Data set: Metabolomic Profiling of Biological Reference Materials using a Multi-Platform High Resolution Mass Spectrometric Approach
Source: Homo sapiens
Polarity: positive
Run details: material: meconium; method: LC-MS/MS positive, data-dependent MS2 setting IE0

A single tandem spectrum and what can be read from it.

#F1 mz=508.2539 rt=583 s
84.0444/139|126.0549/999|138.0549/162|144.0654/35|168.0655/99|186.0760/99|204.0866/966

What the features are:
F1 (508.2539): Best ion formula, uncertain: C26H38NO9+.
Peak formulas, by exact mass: 204.0866 = C8H14NO5+; 186.0760 = C8H12NO4+; 168.0655 = C8H10NO3+; 138.0549 = C7H8NO2+; 126.0549 = C6H8NO2+; 84.0444 = C4H6NO+
